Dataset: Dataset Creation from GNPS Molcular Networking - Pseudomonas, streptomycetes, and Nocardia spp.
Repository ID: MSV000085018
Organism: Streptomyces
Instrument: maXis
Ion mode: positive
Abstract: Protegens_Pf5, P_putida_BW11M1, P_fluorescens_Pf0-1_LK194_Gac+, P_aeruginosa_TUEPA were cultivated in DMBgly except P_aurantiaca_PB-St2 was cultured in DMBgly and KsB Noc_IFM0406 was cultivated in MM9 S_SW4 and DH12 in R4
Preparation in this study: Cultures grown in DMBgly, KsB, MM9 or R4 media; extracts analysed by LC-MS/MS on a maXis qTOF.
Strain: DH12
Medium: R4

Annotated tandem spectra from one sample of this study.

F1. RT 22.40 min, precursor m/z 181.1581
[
67.054/47.1 <C5H7+>
69.070/95.4 <C5H9+>
71.049/13.6 <C4H7O+>
79.054/51.8 <C6H7+>
81.070/100.0 <C6H9+>
83.049/15.9 <C5H7O+ (C7H14 lost)>
83.086/90.0 <C6H11+ (C6H10O lost)>
91.054/14.9 <C7H7+ (C5H14O lost)>
92.050/16.3
93.070/71.9 <C7H9+ (C5H12O lost)>
95.086/97.5 <C7H11+ (C5H10O lost)>
97.065/34.5 <C6H9O+ (C6H12 lost)>
97.101/40.3 <C7H13+ (C5H8O lost)>
107.086/72.2 <C8H11+ (C4H10O lost)>
109.101/27.7 <C8H13+ (C4H8O lost)>
110.060/46.9
111.080/24.3 <C7H11O+ (C5H10 lost)>
121.102/36.6 <C9H13+ (C3H8O lost)>
124.076/36.8
125.096/12.6 <C8H13O+ (C4H8 lost)>
152.071/45.3
163.148/21.5 <C12H19+ (H2O lost)>
]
Ion formula C12H21O+; adduct and structure open. Estimated probability 1.00.

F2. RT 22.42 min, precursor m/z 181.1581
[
67.054/43.8 <C5H7+>
69.070/73.9 <C5H9+>
79.054/49.4 <C6H7+>
81.070/100.0 <C6H9+>
83.049/14.5 <C5H7O+ (C7H14 lost)>
83.086/90.6 <C6H11+ (C6H10O lost)>
85.065/11.8 <C5H9O+ (C7H12 lost)>
91.054/11.7 <C7H7+ (C5H14O lost)>
93.070/60.4 <C7H9+ (C5H12O lost)>
95.086/77.2 <C7H11+ (C5H10O lost)>
97.065/28.1 <C6H9O+ (C6H12 lost)>
97.101/38.5 <C7H13+ (C5H8O lost)>
107.086/68.4 <C8H11+ (C4H10O lost)>
109.101/26.7 <C8H13+ (C4H8O lost)>
110.060/19.2
111.080/17.4 <C7H11O+ (C5H10 lost)>
121.101/34.7 <C9H13+ (C3H8O lost)>
124.076/16.4
125.096/11.4 <C8H13O+ (C4H8 lost)>
135.117/9.8 <C10H15+ (C2H6O lost)>
152.071/23.3
163.149/18.9 <C12H19+ (H2O lost)>
]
Ion formula C12H21O+; adduct and structure open. Estimated probability 1.00.

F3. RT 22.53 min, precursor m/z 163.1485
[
67.054/13.1 <C5H7+ (C7H12 lost)>
69.070/31.4 <C5H9+ (C7H10 lost)>
77.039/7.4 <C6H5+ (C6H14 lost)>
79.054/97.2 <C6H7+ (C6H12 lost)>
80.058/9.4
81.070/61.5 <C6H9+ (C6H10 lost)>
84.960/9.6
91.054/37.5 <C7H7+ (C5H12 lost)>
93.070/89.1 <C7H9+ (C5H10 lost)>
94.074/9.4
95.085/51.4 <C7H11+ (C5H8 lost)>
96.089/4.8
105.045/8.9
105.070/26.4 <C8H9+ (C4H10 lost)>
107.085/100.0 <C8H11+ (C4H8 lost)>
108.089/10.2
109.101/5.1 <C8H13+ (C4H6 lost)>
119.061/7.9
119.086/6.9 <C9H11+ (C3H8 lost)>
121.101/37.7 <C9H13+ (C3H6 lost)>
135.116/4.4 <C10H15+ (C2H4 lost)>
163.148/10.9 <C12H19+ precursor>
]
Ion formula C12H19+; adduct and structure open. Estimated probability 1.00.

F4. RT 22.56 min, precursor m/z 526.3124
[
59.049/1.9 <C3H7O+>
86.097/1.1 <C5H12N+>
89.060/4.5
101.059/0.9 <C5H9O2+>
103.076/1.6 <C5H11O2+>
114.056/1.3 <C5H8NO2+>
180.065/1.2 <C9H10NO3+>
196.059/1.6 <C7H11NNaO4+>
201.128/1.7 <C14H17O+>
215.143/1.0 <C15H19O+>
255.126/1.4 <C16H17NO2+•>
381.277/1.5 <C24H38NaO2+>
406.221/1.9 <C20H33NNaO6+>
407.257/2.6
414.225/2.6 <C22H33NNaO5+>
415.228/1.0
464.313/1.8 <C28H43NNaO3+ (CH2O3 lost)>
466.293/1.1 <C27H41NNaO4+ (C2H4O2 lost)>
470.290/0.9
508.304/4.1 <C29H43NNaO5+ (H2O lost)>
509.307/1.5
526.315/100.0 <C29H45NNaO6+ precursor>
]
Ion formula C29H45NNaO6+; adduct and structure open. This ion alone may not settle the call. Estimated probability 0.92.

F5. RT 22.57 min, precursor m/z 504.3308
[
84.044/51.1 <C4H6NO+>
95.086/44.1 <C7H11+>
97.065/100.0 <C6H9O+>
102.055/54.5 <C4H8NO2+>
107.086/34.6 <C8H11+>
120.066/32.0 <C4H10NO3+>
121.065/35.2 <C8H9O+>
121.101/23.9 <C9H13+>
133.101/90.4 <C10H13+>
135.117/23.9 <C10H15+>
159.117/49.7 <C12H15+>
171.118/21.8 <C13H15+>
173.133/24.9 <C13H17+>
185.133/27.0 <C14H17+>
199.149/21.5 <C15H19+>
211.149/26.3 <C16H19+>
213.164/55.7 <C16H21+>
227.180/29.7 <C17H23+>
237.164/26.4 <C18H21+>
245.191/22.1 <C17H25O+>
255.175/51.4 <C18H23O+>
273.185/49.8 <C18H25O2+>
]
Ion formula C29H46NO6+; adduct and structure open. Class: Steroids and steroid derivatives. Estimated probability 0.94.

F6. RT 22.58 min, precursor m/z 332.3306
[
58.065/5.2 <C3H8N+>
91.054/50.0 <C7H7+>
92.058/4.0
114.055/5.2
120.043/3.1
201.128/3.1
240.269/82.1 <C16H34N+ (C7H8 lost)>
241.272/17.8
332.332/100.0 <C23H42N+ precursor>
]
Benzyl-dimethyl-tetradecylammonium, CCCCCCCCCCCCCC[N+](C)(C)Cc1ccccc1 or a close isomer (C23H42N, [M]+). Class: Benzene and substituted derivatives. Estimated probability 0.93.
Chance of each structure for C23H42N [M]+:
  Benzyl-dimethyl-tetradecylammonium, CCCCCCCCCCCCCC[N+](C)(C)Cc1ccccc1: 0.93
  other: 0.07

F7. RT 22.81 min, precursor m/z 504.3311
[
84.045/45.3 <C4H6NO+>
93.070/25.8 <C7H9+>
95.086/42.1 <C7H11+>
97.065/100.0 <C6H9O+>
102.055/61.2 <C4H8NO2+>
107.086/28.1 <C8H11+>
115.075/23.0 <C6H11O2+>
121.065/55.6 <C8H9O+>
121.102/26.1 <C9H13+>
133.102/77.6 <C10H13+>
135.117/26.8 <C10H15+>
159.117/70.7 <C12H15+>
171.117/23.4 <C13H15+>
173.133/29.5 <C13H17+>
185.133/25.1 <C14H17+>
195.138/24.0 <C12H19O2+>
209.154/47.8 <C13H21O2+>
213.164/46.9 <C16H21+>
227.180/38.5 <C17H23+>
243.211/25.5 <C18H27+>
255.175/30.1 <C18H23O+>
273.185/50.0 <C18H25O2+>
]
Ion formula C29H46NO6+; adduct and structure open. Class: Steroids and steroid derivatives. Estimated probability 0.94.

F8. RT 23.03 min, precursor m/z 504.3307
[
84.044/38.4 <C4H6NO+>
93.070/20.4 <C7H9+>
95.086/42.1 <C7H11+>
97.065/54.8 <C6H9O+>
102.055/49.4 <C4H8NO2+>
107.086/29.2 <C8H11+>
119.086/18.8 <C9H11+>
120.066/39.8 <C4H10NO3+>
121.065/31.3 <C8H9O+>
121.102/21.1 <C9H13+>
133.101/100.0 <C10H13+>
159.117/40.3 <C12H15+>
171.117/22.8 <C13H15+>
173.133/30.4 <C13H17+>
185.133/27.9 <C14H17+>
211.148/19.8 <C16H19+>
213.164/60.0 <C16H21+>
227.180/37.9 <C17H23+>
237.164/23.9 <C18H21+>
251.180/18.9 <C19H23+>
255.175/35.5 <C18H23O+>
273.186/33.3 <C18H25O2+>
]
Ion formula C29H46NO6+; adduct and structure open. Class: Steroids and steroid derivatives. Estimated probability 0.94.

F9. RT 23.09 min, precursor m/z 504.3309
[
84.044/41.2 <C4H6NO+>
95.086/44.3 <C7H11+>
97.065/69.4 <C6H9O+>
102.055/56.2 <C4H8NO2+>
107.086/33.4 <C8H11+>
120.066/34.8 <C4H10NO3+>
121.065/41.6 <C8H9O+>
121.101/22.3 <C9H13+>
133.101/100.0 <C10H13+>
159.117/34.5 <C12H15+>
171.117/23.5 <C13H15+>
173.133/28.5 <C13H17+>
185.133/28.6 <C14H17+>
187.148/19.5 <C14H19+>
199.148/22.4 <C15H19+>
211.149/25.3 <C16H19+>
213.164/60.2 <C16H21+>
227.180/31.8 <C17H23+>
237.164/29.8 <C18H21+>
251.180/28.1 <C19H23+>
255.175/41.6 <C18H23O+>
273.186/55.1 <C18H25O2+>
]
Ion formula C29H46NO6+; adduct and structure open. Class: Steroids and steroid derivatives. Estimated probability 0.94.

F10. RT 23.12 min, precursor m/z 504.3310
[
84.045/44.9 <C4H6NO+>
95.086/50.2 <C7H11+>
97.065/73.1 <C6H9O+>
102.055/58.9 <C4H8NO2+>
107.086/29.7 <C8H11+>
120.066/43.1 <C4H10NO3+>
121.065/50.8 <C8H9O+>
133.101/100.0 <C10H13+>
147.117/22.9 <C11H15+>
159.117/38.7 <C12H15+>
171.117/30.7 <C13H15+>
173.133/37.5 <C13H17+>
185.133/29.6 <C14H17+>
199.148/31.3 <C15H19+>
211.148/31.0 <C16H19+>
213.164/65.9 <C16H21+>
225.165/22.6 <C17H21+>
227.180/43.6 <C17H23+>
237.165/26.3 <C18H21+>
251.181/32.7 <C19H23+>
255.175/52.6 <C18H23O+>
273.186/56.0 <C18H25O2+>
]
Ion formula C29H46NO6+; adduct and structure open. Class: Steroids and steroid derivatives. Estimated probability 0.94.

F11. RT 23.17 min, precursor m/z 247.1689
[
71.049/11.9 <C4H7O+>
79.054/12.8 <C6H7+>
81.070/7.0 <C6H9+>
91.055/15.0 <C7H7+>
93.070/8.7 <C7H9+>
95.085/4.1 <C7H11+>
105.070/17.9 <C8H9+>
107.085/3.7
117.070/21.8 <C9H9+>
119.086/11.7 <C9H11+>
129.071/6.5 <C10H9+>
131.086/100.0 <C10H11+>
132.090/13.9
133.101/3.8
143.086/5.4 <C11H11+>
144.093/4.6
145.101/46.0 <C11H13+>
146.105/4.9
159.117/4.0 <C12H15+ (C4H8O2 lost)>
173.133/25.1 <C13H17+ (C3H6O2 lost)>
187.148/22.5 <C14H19+ (C2H4O2 lost)>
188.151/4.4
]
Ion formula C16H23O2+; adduct and structure open. Estimated probability 1.00.

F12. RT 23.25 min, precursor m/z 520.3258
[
81.070/15.3 <C6H9+>
84.045/42.8 <C4H6NO+>
95.086/24.9 <C7H11+>
97.065/100.0 <C6H9O+>
99.081/25.1 <C6H11O+>
102.055/51.3 <C4H8NO2+>
107.086/34.4 <C8H11+>
109.102/22.1 <C8H13+>
115.076/17.9 <C6H11O2+>
119.086/18.2 <C9H11+>
120.066/24.2 <C4H10NO3+>
121.102/21.7 <C9H13+>
133.101/77.0 <C10H13+>
135.081/15.4 <C9H11O+>
149.133/18.0 <C11H17+>
159.117/26.7 <C12H15+>
185.133/25.9 <C14H17+>
213.164/28.2 <C16H21+>
227.180/30.0 <C17H23+>
259.206/28.1 <C18H27O+>
269.190/18.5 <C19H25O+>
484.306/37.9 <C29H42NO5+ (2 H2O lost)>
]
Ion C29H46NO7+, likely [M+H]+ of C29H45NO7; structure open. Estimated probability 0.81.
Chance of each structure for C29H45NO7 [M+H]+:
  COC(=O)CCC(C)C1CCC2C3C(=NO)CC4CC(OC(C)=O)CCC4(C)C3CC(OC(C)=O)C12C: 0.08
  CC(O)C(NC(=O)CCC(C)C1CCC2C3C(C=O)CC4CC(=O)CCC4(C)C3CC(O)C12C)C(=O)O (in silico): 0.08
  other: 0.84

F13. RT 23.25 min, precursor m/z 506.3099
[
84.044/47.1 <C4H6NO+>
85.065/19.2 <C5H9O+>
95.086/30.1 <C7H11+>
97.065/100.0 <C6H9O+>
102.055/57.9 <C4H8NO2+>
107.086/29.2 <C8H11+>
115.075/18.4 <C6H11O2+>
121.065/23.4 <C8H9O+>
121.101/19.0 <C9H13+>
133.101/72.1 <C10H13+>
135.117/24.6 <C10H15+>
159.117/56.8 <C12H15+>
185.133/23.3 <C14H17+>
187.148/17.3 <C14H19+>
213.164/42.8 <C16H21+>
227.180/35.6 <C17H23+>
237.164/16.1 <C18H21+>
245.190/26.6 <C17H25O+>
255.175/19.3 <C18H23O+>
273.186/31.3 <C18H25O2+>
461.280/22.9 <C26H39NO6+•>
470.290/20.7 <C28H40NO5+ (2 H2O lost)>
]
Ion C28H44NO7+, likely [M+H]+ of C28H43NO7; structure open. Estimated probability 0.82.

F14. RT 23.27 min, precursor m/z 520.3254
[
84.045/34.8 <C4H6NO+>
93.070/13.9 <C7H9+>
95.085/22.2 <C7H11+>
97.065/100.0 <C6H9O+>
99.081/23.0 <C6H11O+>
102.055/30.9 <C4H8NO2+>
107.086/27.3 <C8H11+>
115.075/14.7 <C6H11O2+>
119.085/17.2 <C9H11+>
120.066/21.6 <C4H10NO3+>
121.101/20.3 <C9H13+>
133.101/65.8 <C10H13+>
135.117/14.7 <C10H15+>
149.133/13.8 <C11H17+>
159.117/24.9 <C12H15+>
185.133/23.7 <C14H17+>
213.164/32.1 <C16H21+>
227.180/30.5 <C17H23+>
255.175/13.3 <C18H23O+>
259.206/18.3 <C18H27O+>
269.190/12.9 <C19H25O+>
484.306/32.7 <C29H42NO5+ (2 H2O lost)>
]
Ion C29H46NO7+, likely [M+H]+ of C29H45NO7; structure open. Estimated probability 0.81.
Chance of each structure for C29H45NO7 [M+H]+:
  COC(=O)CCC(C)C1CCC2C3C(=NO)CC4CC(OC(C)=O)CCC4(C)C3CC(OC(C)=O)C12C: 0.08
  CC(O)C(NC(=O)CCC(C)C1CCC2C3C(C=O)CC4CC(=O)CCC4(C)C3CC(O)C12C)C(=O)O (in silico): 0.08
  other: 0.84

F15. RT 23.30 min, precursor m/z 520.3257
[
81.070/17.9 <C6H9+>
84.045/37.9 <C4H6NO+>
95.086/23.4 <C7H11+>
97.065/100.0 <C6H9O+>
99.081/27.2 <C6H11O+>
102.055/46.3 <C4H8NO2+>
107.085/36.1 <C8H11+>
109.101/21.1 <C8H13+>
120.066/22.5 <C4H10NO3+>
121.102/24.4 <C9H13+>
133.102/82.5 <C10H13+>
135.117/20.0 <C10H15+>
149.133/19.6 <C11H17+>
159.117/32.8 <C12H15+>
171.117/17.4 <C13H15+>
185.133/20.2 <C14H17+>
213.164/33.5 <C16H21+>
227.180/32.1 <C17H23+>
245.190/14.9 <C17H25O+>
259.206/22.0 <C18H27O+>
269.191/16.2 <C19H25O+>
484.306/42.9 <C29H42NO5+ (2 H2O lost)>
]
Ion C29H46NO7+, likely [M+H]+ of C29H45NO7; structure open. Estimated probability 0.81.
Chance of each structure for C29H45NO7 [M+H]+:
  COC(=O)CCC(C)C1CCC2C3C(=NO)CC4CC(OC(C)=O)CCC4(C)C3CC(OC(C)=O)C12C: 0.08
  CC(O)C(NC(=O)CCC(C)C1CCC2C3C(C=O)CC4CC(=O)CCC4(C)C3CC(O)C12C)C(=O)O (in silico): 0.08
  other: 0.84

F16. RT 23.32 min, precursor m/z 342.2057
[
79.054/14.2 <C6H7+>
93.070/43.1 <C7H9+>
107.049/23.5 <C7H7O+>
107.085/23.4 <C8H11+>
114.056/17.1 <C5H8NO2+>
117.070/16.3 <C9H9+>
131.086/14.0 <C10H11+>
135.117/13.9 <C10H15+>
145.065/14.7 <C10H9O+>
145.102/34.6 <C11H13+>
152.071/38.9 <C8H10NO2+>
159.080/17.6 <C11H11O+>
159.117/20.8 <C12H15+>
173.096/27.9 <C12H13O+>
180.066/48.9 <C9H10NO3+>
187.112/20.9 <C13H15O+>
187.148/87.9 <C14H19+>
188.151/16.6
201.164/43.2 <C15H21+>
211.148/11.6 <C16H19+>
229.159/100.0 <C16H21O+>
230.163/15.8
]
Ion formula probably C21H28NO3+. Estimated probability 0.90.

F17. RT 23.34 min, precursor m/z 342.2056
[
79.054/19.5 <C6H7+>
93.070/36.8 <C7H9+>
107.049/24.7 <C7H7O+>
107.086/25.9 <C8H11+>
114.055/19.1 <C5H8NO2+>
117.070/19.8 <C9H9+>
131.086/16.5 <C10H11+>
135.117/16.7 <C10H15+>
145.065/20.4 <C10H9O+>
145.102/39.6 <C11H13+>
152.071/51.3 <C8H10NO2+>
159.080/21.9 <C11H11O+>
159.117/22.9 <C12H15+>
173.096/28.7 <C12H13O+>
180.066/52.9 <C9H10NO3+>
187.112/19.3 <C13H15O+>
187.148/90.8 <C14H19+>
188.152/13.3
201.164/49.8 <C15H21+>
211.149/11.2 <C16H19+>
229.159/100.0 <C16H21O+>
230.162/19.4
]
Ion formula probably C21H28NO3+. Estimated probability 0.90.

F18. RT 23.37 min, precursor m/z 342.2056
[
79.054/21.1 <C6H7+>
93.070/44.2 <C7H9+>
107.049/27.7 <C7H7O+>
107.086/25.5 <C8H11+>
114.055/19.5 <C5H8NO2+>
117.070/22.2 <C9H9+>
131.086/22.2 <C10H11+>
135.117/19.5 <C10H15+>
145.065/20.5 <C10H9O+>
145.101/44.8 <C11H13+>
152.071/58.8 <C8H10NO2+>
159.081/28.7 <C11H11O+>
159.117/24.3 <C12H15+>
173.097/33.4 <C12H13O+>
180.066/58.8 <C9H10NO3+>
187.112/20.1 <C13H15O+>
187.148/96.5 <C14H19+>
188.152/14.2
201.164/49.5 <C15H21+>
211.149/13.4 <C16H19+>
229.159/100.0 <C16H21O+>
230.163/21.2
]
Ion formula probably C21H28NO3+. Estimated probability 0.90.

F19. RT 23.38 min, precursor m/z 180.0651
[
68.049/10.0 <C4H6N+>
69.069/13.7
79.054/22.1 <C6H7+>
81.070/22.1 <C6H9+ (C3HNO3 lost)>
82.065/22.5 <C5H8N+ (C4H2O3 lost)>
83.087/6.9
92.050/32.7 <C6H6N+ (C3H4O3 lost)>
93.070/15.0 <C7H9+ (C2HNO3 lost)>
95.048/7.5
95.086/20.3
96.044/9.9 <C5H6NO+ (C4H4O2 lost)>
96.081/6.5 <C6H10N+ (C3O3 lost)>
97.969/13.4
106.065/11.5 <C7H8N+ (C2H2O3 lost)>
110.060/79.2 <C6H8NO+ (C3H2O2 lost)>
111.082/6.2
117.070/7.4
121.065/16.7 <C8H9O+ (CHNO2 lost)>
124.076/48.5 <C7H10NO+ (C2O2 lost)>
125.079/7.9
152.071/100.0 <C8H10NO2+ (CO lost)>
153.074/9.7
]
Ion formula C9H10NO3+; adduct and structure open. Estimated probability 1.00.

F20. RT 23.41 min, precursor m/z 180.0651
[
67.054/5.9 <C5H7+>
68.050/12.8 <C4H6N+>
69.070/9.8
79.055/11.1 <C6H7+>
81.070/8.9 <C6H9+ (C3HNO3 lost)>
82.065/12.9 <C5H8N+ (C4H2O3 lost)>
91.054/7.2 <C7H7+ (C2H3NO3 lost)>
92.049/30.5 <C6H6N+ (C3H4O3 lost)>
93.069/6.9 <C7H9+ (C2HNO3 lost)>
95.085/5.2
96.045/6.9 <C5H6NO+ (C4H4O2 lost)>
96.081/9.8 <C6H10N+ (C3O3 lost)>
97.969/10.1
107.086/9.4
110.060/91.3 <C6H8NO+ (C3H2O2 lost)>
121.064/11.6 <C8H9O+ (CHNO2 lost)>
121.101/6.4
124.040/5.9 <C6H6NO2+ (C3H4O lost)>
124.076/62.7 <C7H10NO+ (C2O2 lost)>
152.071/100.0 <C8H10NO2+ (CO lost)>
153.073/9.8
180.066/8.5 <C9H10NO3+ precursor>
]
Ion formula C9H10NO3+; adduct and structure open. Estimated probability 1.00.

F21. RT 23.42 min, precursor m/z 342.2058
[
79.054/19.9 <C6H7+>
93.070/46.1 <C7H9+>
107.049/27.3 <C7H7O+>
107.086/25.2 <C8H11+>
114.055/20.0 <C5H8NO2+>
117.070/22.8 <C9H9+>
131.086/22.0 <C10H11+>
135.117/20.4 <C10H15+>
145.065/22.2 <C10H9O+>
145.101/48.4 <C11H13+>
152.071/63.4 <C8H10NO2+>
159.081/28.0 <C11H11O+>
159.117/26.1 <C12H15+>
173.096/37.0 <C12H13O+>
180.066/59.5 <C9H10NO3+>
187.112/21.4 <C13H15O+>
187.148/90.0 <C14H19+>
188.152/14.7
201.164/49.1 <C15H21+>
211.148/13.9 <C16H19+>
229.159/100.0 <C16H21O+>
230.163/20.7
]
Ion formula probably C21H28NO3+. Estimated probability 0.90.

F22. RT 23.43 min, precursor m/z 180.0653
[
68.050/20.2 <C4H6N+>
69.034/7.2 <C4H5O+>
69.069/8.1
79.055/12.1 <C6H7+>
81.070/14.3 <C6H9+ (C3HNO3 lost)>
82.065/17.3 <C5H8N+ (C4H2O3 lost)>
83.085/13.4
91.054/8.8 <C7H7+ (C2H3NO3 lost)>
92.050/46.2 <C6H6N+ (C3H4O3 lost)>
93.053/7.1
93.070/7.2 <C7H9+ (C2HNO3 lost)>
96.081/12.8 <C6H10N+ (C3O3 lost)>
97.066/7.9
97.102/8.3
97.969/10.7
106.065/10.9 <C7H8N+ (C2H2O3 lost)>
107.086/10.3
110.060/81.2 <C6H8NO+ (C3H2O2 lost)>
121.064/15.8 <C8H9O+ (CHNO2 lost)>
124.076/77.3 <C7H10NO+ (C2O2 lost)>
152.071/100.0 <C8H10NO2+ (CO lost)>
153.075/10.3
]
Ion formula C9H10NO3+; adduct and structure open. Estimated probability 1.00.

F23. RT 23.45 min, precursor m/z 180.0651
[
67.055/8.9 <C5H7+>
68.050/6.3 <C4H6N+>
69.033/8.9 <C4H5O+>
69.070/8.7
79.054/10.2 <C6H7+>
81.070/13.3 <C6H9+ (C3HNO3 lost)>
82.066/14.3 <C5H8N+ (C4H2O3 lost)>
83.085/12.4
84.044/7.9 <C4H6NO+ (C5H4O2 lost)>
85.028/6.4 <C4H5O2+ (C5H5NO lost)>
92.049/32.8 <C6H6N+ (C3H4O3 lost)>
93.070/7.5 <C7H9+ (C2HNO3 lost)>
95.085/7.3
96.081/22.3 <C6H10N+ (C3O3 lost)>
103.054/6.3 <C8H7+ (CH3NO3 lost)>
107.049/6.2 <C7H7O+ (C2H3NO2 lost)>
107.086/9.8
110.060/82.6 <C6H8NO+ (C3H2O2 lost)>
121.066/22.2 <C8H9O+ (CHNO2 lost)>
124.075/53.7 <C7H10NO+ (C2O2 lost)>
152.071/100.0 <C8H10NO2+ (CO lost)>
153.074/13.2
]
Ion formula C9H10NO3+; adduct and structure open. Estimated probability 1.00. Co-elutes with F21, which gives this ion as a fragment: possibly formed in the source.

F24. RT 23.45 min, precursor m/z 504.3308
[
84.044/31.1 <C4H6NO+>
95.086/33.4 <C7H11+>
97.065/100.0 <C6H9O+>
102.055/36.2 <C4H8NO2+>
105.070/21.5 <C8H9+>
115.075/26.8 <C6H11O2+>
120.066/23.0 <C4H10NO3+>
121.065/64.7 <C8H9O+>
121.101/21.0 <C9H13+>
133.101/77.1 <C10H13+>
135.117/21.8 <C10H15+>
159.117/61.1 <C12H15+>
173.133/33.9 <C13H17+>
199.148/23.1 <C15H19+>
209.154/55.7 <C13H21O2+>
213.164/40.4 <C16H21+>
227.180/24.1 <C17H23+>
237.165/22.0 <C18H21+>
243.211/29.5 <C18H27+>
251.179/24.3 <C19H23+>
255.175/30.7 <C18H23O+>
273.185/46.2 <C18H25O2+>
]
Ion formula C29H46NO6+; adduct and structure open. Class: Steroids and steroid derivatives. Estimated probability 0.94.

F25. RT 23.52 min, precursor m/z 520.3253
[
84.044/36.5 <C4H6NO+>
95.086/26.3 <C7H11+>
97.065/100.0 <C6H9O+>
99.080/32.8 <C6H11O+>
102.055/47.5 <C4H8NO2+>
107.086/29.4 <C8H11+>
115.075/20.0 <C6H11O2+>
119.086/14.4 <C9H11+>
121.065/19.2 <C8H9O+>
121.102/21.5 <C9H13+>
133.101/62.3 <C10H13+>
135.117/23.5 <C10H15+>
149.133/17.8 <C11H17+>
159.117/38.9 <C12H15+>
185.133/18.4 <C14H17+>
213.164/24.7 <C16H21+>
227.180/26.2 <C17H23+>
231.138/14.9 <C15H19O2+>
259.206/27.5 <C18H27O+>
269.191/16.0 <C19H25O+>
466.295/13.9 <C29H40NO4+ (3 H2O lost)>
484.306/42.8 <C29H42NO5+ (2 H2O lost)>
]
Ion C29H46NO7+, likely [M+H]+ of C29H45NO7; structure open. Estimated probability 0.80.
Chance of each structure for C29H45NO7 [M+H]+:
  COC(=O)CCC(C)C1CCC2C3C(=NO)CC4CC(OC(C)=O)CCC4(C)C3CC(OC(C)=O)C12C: 0.08
  CC(O)C(NC(=O)CCC(C)C1CCC2C3C(C=O)CC4CC(=O)CCC4(C)C3CC(O)C12C)C(=O)O (in silico): 0.08
  other: 0.84
